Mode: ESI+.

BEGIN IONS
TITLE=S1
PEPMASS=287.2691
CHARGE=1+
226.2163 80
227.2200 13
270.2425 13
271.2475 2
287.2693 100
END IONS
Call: Likely formula C16H34N2O2 ([M+H]+, ion C16H35N2O2+). (p = 0.99). RT = 270 s.
Fragment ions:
- 226.2163 C14H28NO+ (loss of C2H7NO)
- 270.2425 C16H32NO2+ (loss of NH3)
- 287.2693 precursor
Chance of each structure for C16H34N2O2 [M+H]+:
- N-[2-(2-hydroxyethylamino)ethyl]dodecanamide, CCCCCCCCCCCC(=O)NCCNCCO, p=47%
- N-(2-aminoethyl)-N-(2-hydroxyethyl)dodecanamide, CCCCCCCCCCCC(=O)N(CCN)CCO, p=5%
- none of these, p=48%

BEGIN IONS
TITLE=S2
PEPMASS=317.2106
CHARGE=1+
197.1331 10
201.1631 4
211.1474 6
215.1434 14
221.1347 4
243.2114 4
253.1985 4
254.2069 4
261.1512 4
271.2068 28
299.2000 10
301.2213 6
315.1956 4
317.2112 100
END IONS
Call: The ion is C20H29O3+. (p = 1.00). RT = 276 s.
Fragment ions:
- 197.1331 C15H17+ (loss of C5H12O3)
- 201.1631 C15H21+ (loss of C5H8O3)
- 211.1474 C16H19+ (loss of C4H10O3)
- 215.1434 C15H19O+ (loss of C5H10O2)
- 221.1347 C17H17+ (loss of C3H12O3)
- 243.2114 C18H27+ (loss of C2H2O3)
- 261.1512 C16H21O3+ (loss of C4H8)
- 271.2068 C19H27O+ (loss of CH2O2)
- 299.2000 C20H27O2+ (loss of H2O)
- 317.2112 precursor

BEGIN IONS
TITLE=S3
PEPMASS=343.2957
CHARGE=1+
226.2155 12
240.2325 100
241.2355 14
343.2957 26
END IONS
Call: The ion is C19H39N2O3+. (p = 1.00). RT = 279 s.
Fragment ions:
- 226.2155 C14H28NO+ (loss of C5H11NO2)
- 240.2325 C15H30NO+ (loss of C4H9NO2)
- 343.2957 precursor

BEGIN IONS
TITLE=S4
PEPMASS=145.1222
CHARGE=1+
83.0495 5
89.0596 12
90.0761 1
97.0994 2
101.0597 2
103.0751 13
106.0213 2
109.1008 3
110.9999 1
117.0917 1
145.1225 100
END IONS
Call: Likely formula C8H16O2 ([M+H]+, ion C8H17O2+). (p = 0.94). RT = 279 s.
Fragment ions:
- 83.0495 C5H7O+ (loss of C3H10O)
- 97.0994 C7H13+ (loss of CH4O2)
- 101.0597 C5H9O2+ (loss of C3H8)
- 103.0751 C5H11O2+ (loss of C3H6)
- 109.1008 C8H13+ (loss of 2 H2O)
- 117.0917 C6H13O2+ (loss of C2H4)
- 145.1225 precursor
Chance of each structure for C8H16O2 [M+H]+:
- octanoate, CCCCCCCC(=O)O, p=23%
- 6-Methylheptanoic acid, CC(C)CCCCC(=O)O, p=5%
- Methyl heptanoate, CCCCCCC(=O)OC, p=4%
- none of these, p=68%

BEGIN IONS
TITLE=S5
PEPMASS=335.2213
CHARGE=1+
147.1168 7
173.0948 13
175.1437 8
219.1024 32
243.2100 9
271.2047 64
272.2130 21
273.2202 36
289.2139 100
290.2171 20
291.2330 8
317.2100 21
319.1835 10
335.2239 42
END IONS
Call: Likely formula C20H30O4 ([M+H]+, ion C20H31O4+). (p = 0.84). RT = 282 s.
Fragment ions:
- 147.1168 C11H15+ (loss of C9H16O4)
- 173.0948 C12H13O+ (loss of C8H18O3)
- 219.1024 C13H15O3+ (loss of C7H16O)
- 243.2100 C18H27+ (loss of C2H4O4)
- 271.2047 C19H27O+ (loss of CH2O2 + H2O)
- 273.2202 C19H29O+ (loss of CH2O3)
- 289.2139 C19H29O2+ (loss of CH2O2)
- 291.2330 C19H31O2+ (loss of CO2)
- 317.2100 C20H29O3+ (loss of H2O)
- 335.2239 precursor

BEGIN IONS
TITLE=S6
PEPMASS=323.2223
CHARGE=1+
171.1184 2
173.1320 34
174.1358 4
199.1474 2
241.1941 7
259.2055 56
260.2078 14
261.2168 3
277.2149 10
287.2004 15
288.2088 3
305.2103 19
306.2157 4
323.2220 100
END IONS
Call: Tentative composition C19H31O4+. (p = 0.79). RT = 288 s.
Fragment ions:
- 171.1184 C13H15+ (loss of C6H16O4)
- 173.1320 C13H17+ (loss of C6H14O4)
- 241.1941 C18H25+ (loss of CH6O4)
- 259.2055 C18H27O+ (loss of CH2O2 + H2O)
- 277.2149 C18H29O2+ (loss of CH2O2)
- 287.2004 C19H27O2+ (loss of 2 H2O)
- 305.2103 C19H29O3+ (loss of H2O)
- 323.2220 precursor

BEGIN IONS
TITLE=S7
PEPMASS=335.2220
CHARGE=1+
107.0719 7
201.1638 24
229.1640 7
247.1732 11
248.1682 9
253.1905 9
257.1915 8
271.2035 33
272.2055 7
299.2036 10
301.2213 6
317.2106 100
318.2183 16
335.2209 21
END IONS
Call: The ion is C20H31O4+. (p = 0.99). RT = 304 s.
Fragment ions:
- 107.0719 C4H11O3+
- 201.1638 C15H21+ (loss of C5H10O4)
- 257.1915 C18H25O+ (loss of C2H6O3)
- 271.2035 C19H27O+ (loss of CH2O2 + H2O)
- 299.2036 C20H27O2+ (loss of 2 H2O)
- 317.2106 C20H29O3+ (loss of H2O)
- 335.2209 precursor

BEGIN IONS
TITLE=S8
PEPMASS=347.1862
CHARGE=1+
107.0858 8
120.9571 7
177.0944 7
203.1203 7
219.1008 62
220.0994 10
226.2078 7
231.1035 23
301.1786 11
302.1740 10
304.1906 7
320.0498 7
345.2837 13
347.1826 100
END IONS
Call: The ion is C20H27O5+. (p = 0.93). RT = 310 s.
Fragment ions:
- 107.0858 C8H11+
- 219.1008 C13H15O3+ (loss of C7H12O2)
- 231.1035 C14H15O3+ (loss of C6H12O2)
- 301.1786 C19H25O3+ (loss of CH2O2)
- 347.1826 precursor

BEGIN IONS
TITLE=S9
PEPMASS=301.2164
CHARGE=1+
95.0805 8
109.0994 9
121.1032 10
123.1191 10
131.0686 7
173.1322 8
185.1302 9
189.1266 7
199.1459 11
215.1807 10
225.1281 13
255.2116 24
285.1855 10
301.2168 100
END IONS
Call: The ion is C20H29O2+. (p = 0.92). RT = 317 s.
Fragment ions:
- 109.0994 C8H13+ (loss of C12H16O2)
- 173.1322 C13H17+ (loss of C7H12O2)
- 185.1302 C14H17+ (loss of C6H12O2)
- 189.1266 C13H17O+ (loss of C7H12O)
- 199.1459 C15H19+ (loss of C5H10O2)
- 215.1807 C16H23+ (loss of C4H6O2)
- 255.2116 C19H27+ (loss of CH2O2)
- 285.1855 C19H25O2+ (loss of CH4)
- 301.2168 precursor

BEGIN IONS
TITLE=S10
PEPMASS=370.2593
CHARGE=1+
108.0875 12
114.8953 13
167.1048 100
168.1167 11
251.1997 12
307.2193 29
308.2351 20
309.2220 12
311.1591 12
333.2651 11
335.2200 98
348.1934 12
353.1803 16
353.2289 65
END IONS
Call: The ion is C20H36NO5+. (p = 0.94). RT = 319 s.
Fragment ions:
- 167.1048 C10H15O2+
- 251.1997 C16H27O2+ (loss of C4H9NO3)
- 335.2200 C20H31O4+ (loss of H2O + NH3)
- 353.2289 C20H33O5+ (loss of NH3)

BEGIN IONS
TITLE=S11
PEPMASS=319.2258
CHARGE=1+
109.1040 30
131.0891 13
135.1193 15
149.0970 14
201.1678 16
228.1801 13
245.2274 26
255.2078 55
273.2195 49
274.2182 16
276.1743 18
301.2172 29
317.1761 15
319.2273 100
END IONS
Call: The ion is C20H31O3+. (p = 0.99). RT = 327 s.
Fragment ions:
- 149.0970 C10H13O+ (loss of C10H18O2)
- 245.2274 C18H29+ (loss of C2H2O3)
- 255.2078 C19H27+ (loss of CH2O2 + H2O)
- 273.2195 C19H29O+ (loss of CH2O2)
- 301.2172 C20H29O2+ (loss of H2O)
- 319.2273 precursor

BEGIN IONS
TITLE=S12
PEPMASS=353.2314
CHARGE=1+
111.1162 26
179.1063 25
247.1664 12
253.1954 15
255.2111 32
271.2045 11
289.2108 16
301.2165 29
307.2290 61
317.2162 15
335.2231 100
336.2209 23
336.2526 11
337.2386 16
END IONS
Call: The ion is C20H33O5+. (p = 0.98). RT = 327 s.
Fragment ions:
- 111.1162 C8H15+
- 179.1063 C11H15O2+ (loss of C9H18O3)
- 247.1664 C16H23O2+ (loss of C4H10O3)
- 253.1954 C19H25+ (loss of CH8O5)
- 255.2111 C19H27+ (loss of CH6O5)
- 271.2045 C19H27O+ (loss of CH6O4)
- 307.2290 C19H31O3+ (loss of CH2O2)
- 335.2231 C20H31O4+ (loss of H2O)

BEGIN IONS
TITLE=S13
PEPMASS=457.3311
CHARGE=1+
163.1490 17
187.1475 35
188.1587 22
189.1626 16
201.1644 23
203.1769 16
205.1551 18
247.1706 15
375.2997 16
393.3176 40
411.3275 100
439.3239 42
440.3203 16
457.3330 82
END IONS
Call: The ion is C29H45O4+. (p = 0.99). RT = 329 s.
Fragment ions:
- 163.1490 C12H19+
- 187.1475 C14H19+
- 189.1626 C14H21+
- 201.1644 C15H21+
- 203.1769 C15H23+
- 247.1706 C16H23O2+
- 375.2997 C28H39+ (loss of CH6O4)
- 393.3176 C28H41O+ (loss of CH2O2 + H2O)
- 411.3275 C28H43O2+ (loss of CH2O2)
- 439.3239 C29H43O3+ (loss of H2O)
- 457.3330 precursor

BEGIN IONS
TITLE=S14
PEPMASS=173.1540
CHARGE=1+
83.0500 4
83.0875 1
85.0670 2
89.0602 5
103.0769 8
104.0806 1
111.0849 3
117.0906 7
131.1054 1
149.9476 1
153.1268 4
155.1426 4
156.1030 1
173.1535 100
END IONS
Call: Likely formula C10H20O2 ([M+H]+, ion C10H21O2+). (p = 0.96). RT = 332 s.
Fragment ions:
- 83.0500 C5H7O+ (loss of C5H14O)
- 103.0769 C5H11O2+ (loss of C5H10)
- 117.0906 C6H13O2+ (loss of C4H8)
- 131.1054 C7H15O2+ (loss of C3H6)
- 155.1426 C10H19O+ (loss of H2O)
- 173.1535 precursor
Chance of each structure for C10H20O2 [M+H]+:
- Capric acid, CCCCCCCCCC(=O)O, p=43%
- Methyl nonanoate, CCCCCCCCC(=O)OC, p=24%
- 2-methyl-3-(2-methylbutyl)-1,4-dioxane, CCC(C)CC1OCCOC1C, p=4%
- none of these, p=29%

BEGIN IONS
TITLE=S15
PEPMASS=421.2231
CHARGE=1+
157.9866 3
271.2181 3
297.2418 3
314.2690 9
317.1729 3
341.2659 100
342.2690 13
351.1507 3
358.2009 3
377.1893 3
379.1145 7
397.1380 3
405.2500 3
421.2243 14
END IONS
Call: Likely formula C18H38O7S ([M+Na]+, ion C18H38NaO7S+). Likely class: Organic sulfuric acids and derivatives. (p = 0.93). RT = 339 s.
Fragment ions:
- 341.2659 C18H38NaO4+ (loss of SO3)
- 421.2243 precursor
Chance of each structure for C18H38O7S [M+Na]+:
- 2-[2-(2-dodecoxyethoxy)ethoxy]ethyl hydrogen sulfate, CCCCCCCCCCCCOCCOCCOCCOS(=O)(=O)O, p=46%
- none of these, p=54%

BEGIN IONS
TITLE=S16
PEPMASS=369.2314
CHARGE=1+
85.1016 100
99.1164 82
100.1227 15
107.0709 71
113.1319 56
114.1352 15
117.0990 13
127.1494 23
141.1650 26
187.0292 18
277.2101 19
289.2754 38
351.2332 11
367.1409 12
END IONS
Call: Likely formula C17H36O6S ([M+H]+, ion C17H37O6S+). Likely class: Organic sulfuric acids and derivatives. (p = 0.91). RT = 349 s.
Fragment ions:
- 85.1016 C6H13+
- 99.1164 C7H15+
- 107.0709 C4H11O3+
- 113.1319 C8H17+
- 127.1494 C9H19+
- 141.1650 C10H21+
- 289.2754 C17H37O3+ (loss of SO3)
Chance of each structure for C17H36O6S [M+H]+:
- 2-(2-tridecoxyethoxy)ethyl hydrogen sulfate, CCCCCCCCCCCCCOCCOCCOS(=O)(=O)O, p=27%
- 2-(2-tridecan-2-yloxyethoxy)ethyl hydrogen sulfate, CCCCCCCCCCCC(C)OCCOCCOS(=O)(=O)O, p=7%
- none of these, p=66%

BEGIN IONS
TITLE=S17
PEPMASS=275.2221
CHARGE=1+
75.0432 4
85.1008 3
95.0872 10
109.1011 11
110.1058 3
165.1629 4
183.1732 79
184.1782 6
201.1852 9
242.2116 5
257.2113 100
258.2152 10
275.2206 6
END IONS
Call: Lipid MG 12:0 (C15H30O4, [M+H]+); chains and positions are not fixed. (p = 0.92). RT = 349 s.
Fragment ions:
- 75.0432 C3H7O2+
- 95.0872 C7H11+ (loss of C8H20O4)
- 109.1011 C8H13+ (loss of C7H18O4)
- 165.1629 C12H21+ (loss of C3H10O4)
- 183.1732 C12H23O+ (loss of C3H8O3)
- 201.1852 C12H25O2+ (loss of C3H6O2)
- 257.2113 C15H29O3+ (loss of H2O)
- 275.2206 precursor

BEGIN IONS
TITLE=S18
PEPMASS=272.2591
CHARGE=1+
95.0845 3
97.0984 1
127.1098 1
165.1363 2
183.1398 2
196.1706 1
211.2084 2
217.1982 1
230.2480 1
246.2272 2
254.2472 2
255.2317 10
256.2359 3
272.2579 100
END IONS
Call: Likely formula C16H33NO2 ([M+H]+, ion C16H34NO2+). (p = 0.98). RT = 364 s.
Fragment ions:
- 95.0845 C7H11+ (loss of C9H23NO2)
- 127.1098 C8H15O+ (loss of C8H19NO)
- 230.2480 C14H32NO+ (loss of C2H2O)
- 254.2472 C16H32NO+ (loss of H2O)
- 255.2317 C16H31O2+ (loss of NH3)
- 272.2579 precursor
Chance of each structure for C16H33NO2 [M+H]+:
- Myristoyl Ethanolamide, CCCCCCCCCCCCCC(=O)NCCO, p=38%
- none of these, p=62%

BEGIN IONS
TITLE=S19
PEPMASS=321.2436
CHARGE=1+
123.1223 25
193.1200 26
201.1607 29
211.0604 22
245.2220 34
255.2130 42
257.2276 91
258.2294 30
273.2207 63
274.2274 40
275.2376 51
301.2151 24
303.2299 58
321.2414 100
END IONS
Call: The ion is C20H33O3+. (p = 0.96). RT = 372 s.
Fragment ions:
- 193.1200 C12H17O2+ (loss of C8H16O)
- 255.2130 C19H27+ (loss of CH6O3)
- 257.2276 C19H29+ (loss of CH2O2 + H2O)
- 273.2207 C19H29O+ (loss of CH4O2)
- 275.2376 C19H31O+ (loss of CH2O2)
- 303.2299 C20H31O2+ (loss of H2O)
- 321.2414 precursor

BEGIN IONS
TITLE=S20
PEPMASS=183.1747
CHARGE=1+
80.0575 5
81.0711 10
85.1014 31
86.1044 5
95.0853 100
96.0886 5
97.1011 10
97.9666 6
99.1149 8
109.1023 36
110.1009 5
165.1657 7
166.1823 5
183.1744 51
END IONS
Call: The ion is C12H23O+. (p = 1.00). RT = 378 s.
Fragment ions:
- 81.0711 C6H9+ (loss of C6H14O)
- 85.1014 C6H13+ (loss of C6H10O)
- 95.0853 C7H11+ (loss of C5H12O)
- 97.1011 C7H13+ (loss of C5H10O)
- 99.1149 C7H15+ (loss of C5H8O)
- 109.1023 C8H13+ (loss of C4H10O)
- 183.1744 precursor

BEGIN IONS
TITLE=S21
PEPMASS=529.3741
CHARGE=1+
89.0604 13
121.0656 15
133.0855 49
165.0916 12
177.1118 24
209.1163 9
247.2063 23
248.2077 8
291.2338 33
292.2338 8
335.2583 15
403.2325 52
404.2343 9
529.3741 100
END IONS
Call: Likely formula C29H52O8 ([M+H]+, ion C29H53O8+). (p = 0.91). RT = 390 s.
Fragment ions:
- 121.0656 C8H9O+
- 165.0916 C10H13O2+
- 209.1163 C12H17O3+
- 247.2063 C17H27O+
- 291.2338 C19H31O2+
- 335.2583 C21H35O3+ (loss of C8H18O5)
- 403.2325 C20H35O8+ (loss of C9H18)
- 529.3741 precursor
Chance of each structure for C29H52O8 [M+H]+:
- CCCCCCCCCc1ccc(OCCOCCOCCOCCOCCOCCOCCO)cc1, p=13%
- CCCCCCC(C)(C)c1ccc(OCCOCCOCCOCCOCCOCCOCCO)cc1, p=7%
- none of these, p=80%

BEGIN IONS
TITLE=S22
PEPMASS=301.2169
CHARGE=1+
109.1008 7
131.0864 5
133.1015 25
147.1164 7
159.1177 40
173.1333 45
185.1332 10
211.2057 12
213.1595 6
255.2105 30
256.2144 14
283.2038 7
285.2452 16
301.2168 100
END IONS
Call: The ion is C20H29O2+. (p = 1.00). RT = 393 s.
Fragment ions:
- 109.1008 C8H13+ (loss of C12H16O2)
- 131.0864 C10H11+ (loss of C10H18O2)
- 133.1015 C10H13+ (loss of C10H16O2)
- 147.1164 C11H15+ (loss of C9H14O2)
- 159.1177 C12H15+ (loss of C8H14O2)
- 173.1333 C13H17+ (loss of C7H12O2)
- 185.1332 C14H17+ (loss of C6H12O2)
- 255.2105 C19H27+ (loss of CH2O2)
- 283.2038 C20H27O+ (loss of H2O)
- 301.2168 precursor

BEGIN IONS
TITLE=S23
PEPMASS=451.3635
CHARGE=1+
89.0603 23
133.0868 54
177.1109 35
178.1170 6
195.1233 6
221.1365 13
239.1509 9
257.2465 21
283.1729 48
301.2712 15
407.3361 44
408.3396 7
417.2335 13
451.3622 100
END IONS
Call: Likely formula C24H50O7 ([M+H]+, ion C24H51O7+). (p = 0.95). RT = 403 s.
Fragment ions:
- 195.1233 C8H19O5+
- 239.1509 C10H23O6+
- 257.2465 C16H33O2+ (loss of C8H18O5)
- 283.1729 C12H27O7+ (loss of C12H24)
- 301.2712 C18H37O3+ (loss of C6H14O4)
- 407.3361 C22H47O6+ (loss of C2H4O)
- 451.3622 precursor
Chance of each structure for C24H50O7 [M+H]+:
- Hexaethylene glycol monododecyl ether, CCCCCCCCCCCCOCCOCCOCCOCCOCCOCCO, p=46%
- none of these, p=54%

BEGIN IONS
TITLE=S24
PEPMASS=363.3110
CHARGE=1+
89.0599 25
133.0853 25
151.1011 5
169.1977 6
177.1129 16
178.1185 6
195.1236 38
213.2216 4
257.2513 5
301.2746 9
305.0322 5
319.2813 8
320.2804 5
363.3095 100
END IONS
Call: The ion is C20H43O5+. Likely class: Organooxygen compounds. Possibly formed in the source. (p = 1.00). RT = 405 s.
Fragment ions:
- 195.1236 C8H19O5+ (loss of C12H24)
- 213.2216 C14H29O+ (loss of C6H14O4)
- 301.2746 C18H37O3+ (loss of C2H6O2)
- 319.2813 C18H39O4+ (loss of C2H4O)
- 363.3095 precursor

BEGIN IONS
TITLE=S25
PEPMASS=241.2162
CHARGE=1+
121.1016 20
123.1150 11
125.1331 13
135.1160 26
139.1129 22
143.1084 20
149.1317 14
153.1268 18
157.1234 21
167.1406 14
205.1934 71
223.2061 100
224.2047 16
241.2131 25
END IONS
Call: Likely formula C15H28O2 ([M+H]+, ion C15H29O2+). (p = 0.95). RT = 415 s.
Fragment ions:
- 121.1016 C9H13+ (loss of C6H16O2)
- 123.1150 C9H15+ (loss of C6H14O2)
- 125.1331 C9H17+ (loss of C6H12O2)
- 139.1129 C9H15O+ (loss of C6H14O)
- 143.1084 C8H15O2+ (loss of C7H14)
- 153.1268 C10H17O+ (loss of C5H12O)
- 157.1234 C9H17O2+ (loss of C6H12)
- 205.1934 C15H25+ (loss of 2 H2O)
- 223.2061 C15H27O+ (loss of H2O)
- 241.2131 precursor

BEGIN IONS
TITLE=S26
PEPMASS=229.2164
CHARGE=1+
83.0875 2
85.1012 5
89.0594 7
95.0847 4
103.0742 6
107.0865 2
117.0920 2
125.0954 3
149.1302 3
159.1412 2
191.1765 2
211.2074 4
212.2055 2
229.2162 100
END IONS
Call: The ion is C14H29O2+. (p = 0.99). RT = 421 s.
Fragment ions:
- 85.1012 C6H13+ (loss of C8H16O2)
- 95.0847 C7H11+ (loss of C7H18O2)
- 103.0742 C5H11O2+ (loss of C9H18)
- 107.0865 C8H11+ (loss of C6H18O2)
- 117.0920 C6H13O2+ (loss of C8H16)
- 125.0954 C8H13O+ (loss of C6H16O)
- 211.2074 C14H27O+ (loss of H2O)
- 229.2162 precursor

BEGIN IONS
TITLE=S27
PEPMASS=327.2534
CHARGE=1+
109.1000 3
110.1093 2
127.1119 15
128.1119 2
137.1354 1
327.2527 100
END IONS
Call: The ion is C19H35O4+. (p = 1.00). RT = 423 s.
Fragment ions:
- 109.1000 C8H13+
- 127.1119 C8H15O+
- 327.2527 precursor

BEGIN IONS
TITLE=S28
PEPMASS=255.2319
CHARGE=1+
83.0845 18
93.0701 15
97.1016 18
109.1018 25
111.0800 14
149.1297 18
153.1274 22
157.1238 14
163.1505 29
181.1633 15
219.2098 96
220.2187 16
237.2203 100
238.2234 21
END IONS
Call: The ion is C16H31O2+. (p = 1.00). RT = 430 s.
Fragment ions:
- 83.0845 C6H11+ (loss of C10H20O2)
- 93.0701 C7H9+ (loss of C9H22O2)
- 97.1016 C7H13+ (loss of C9H18O2)
- 109.1018 C8H13+ (loss of C8H18O2)
- 111.0800 C7H11O+ (loss of C9H20O)
- 153.1274 C10H17O+ (loss of C6H14O)
- 157.1238 C9H17O2+ (loss of C7H14)
- 219.2098 C16H27+ (loss of 2 H2O)
- 237.2203 C16H29O+ (loss of H2O)

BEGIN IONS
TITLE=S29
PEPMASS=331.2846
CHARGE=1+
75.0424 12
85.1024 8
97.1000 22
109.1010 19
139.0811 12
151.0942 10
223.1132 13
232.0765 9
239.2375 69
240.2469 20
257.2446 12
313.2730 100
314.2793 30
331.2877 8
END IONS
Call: [M+H]+ of C19H38O4. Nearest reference: MG 16:0; the fit is partial. RT = 435 s.
Fragment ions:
- 75.0424 C3H7O2+
- 85.1024 C6H13+
- 97.1000 C7H13+
- 109.1010 C8H13+
- 239.2375 C16H31O+ (loss of C3H8O3)
- 257.2446 C16H33O2+ (loss of C3H6O2)
- 313.2730 C19H37O3+ (loss of H2O)
- 331.2877 precursor

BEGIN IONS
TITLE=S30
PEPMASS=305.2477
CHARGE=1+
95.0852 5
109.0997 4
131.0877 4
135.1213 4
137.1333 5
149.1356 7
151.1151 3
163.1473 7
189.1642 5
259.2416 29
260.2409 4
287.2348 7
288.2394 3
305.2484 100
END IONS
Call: The ion is C20H33O2+. (p = 1.00). RT = 436 s.
Fragment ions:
- 95.0852 C7H11+
- 109.0997 C8H13+ (loss of C12H20O2)
- 137.1333 C10H17+ (loss of C10H16O2)
- 163.1473 C12H19+ (loss of C8H14O2)
- 189.1642 C14H21+ (loss of C6H12O2)
- 259.2416 C19H31+ (loss of CH2O2)
- 287.2348 C20H31O+ (loss of H2O)
- 305.2484 precursor

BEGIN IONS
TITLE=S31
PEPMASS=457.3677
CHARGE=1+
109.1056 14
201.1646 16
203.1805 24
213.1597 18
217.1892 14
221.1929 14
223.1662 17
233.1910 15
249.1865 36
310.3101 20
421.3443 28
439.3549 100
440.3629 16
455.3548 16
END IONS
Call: The ion is C30H49O3+. (p = 0.94). RT = 438 s.
Fragment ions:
- 201.1646 C15H21+
- 203.1805 C15H23+
- 233.1910 C16H25O+
- 249.1865 C16H25O2+
- 421.3443 C30H45O+ (loss of 2 H2O)
- 439.3549 C30H47O2+ (loss of H2O)

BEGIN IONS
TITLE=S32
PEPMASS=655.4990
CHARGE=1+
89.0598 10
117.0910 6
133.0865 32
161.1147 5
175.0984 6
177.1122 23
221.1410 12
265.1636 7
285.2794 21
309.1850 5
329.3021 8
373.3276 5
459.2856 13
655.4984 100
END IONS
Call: Likely formula C34H70O11 ([M+H]+, ion C34H71O11+). Likely class: Organooxygen compounds. (p = 0.92). RT = 438 s.
Fragment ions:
- 89.0598 C4H9O2+
- 117.0910 C6H13O2+
- 133.0865 C6H13O3+
- 177.1122 C8H17O4+
- 265.1636 C12H25O6+
- 285.2794 C18H37O2+
- 309.1850 C21H25O2+
- 329.3021 C20H41O3+
- 373.3276 C22H45O4+
- 655.4984 precursor
Chance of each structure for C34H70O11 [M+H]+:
- CCCCCCCCCCCCCCOCCOCCOCCOCCOCCOCCOCCOCCOCCOCCO, p=47%
- none of these, p=53%

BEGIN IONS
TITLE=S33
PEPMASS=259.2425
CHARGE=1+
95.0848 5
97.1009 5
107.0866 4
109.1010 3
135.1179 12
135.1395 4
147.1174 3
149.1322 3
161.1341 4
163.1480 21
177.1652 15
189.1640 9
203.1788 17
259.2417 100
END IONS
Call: The ion is C19H31+. (p = 1.00). RT = 441 s.
Fragment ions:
- 95.0848 C7H11+ (loss of C12H20)
- 97.1009 C7H13+ (loss of C12H18)
- 107.0866 C8H11+ (loss of C11H20)
- 109.1010 C8H13+ (loss of C11H18)
- 135.1179 C10H15+ (loss of C9H16)
- 147.1174 C11H15+ (loss of C8H16)
- 149.1322 C11H17+ (loss of C8H14)
- 161.1341 C12H17+ (loss of C7H14)
- 163.1480 C12H19+ (loss of C7H12)
- 177.1652 C13H21+ (loss of C6H10)
- 189.1640 C14H21+ (loss of C5H10)
- 203.1788 C15H23+ (loss of C4H8)
- 259.2417 precursor

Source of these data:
Sample origin: Homo sapiens
Instrument: maXis
Preparation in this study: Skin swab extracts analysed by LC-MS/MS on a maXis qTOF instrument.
Material: skin swab extract
Dataset: skin swabs
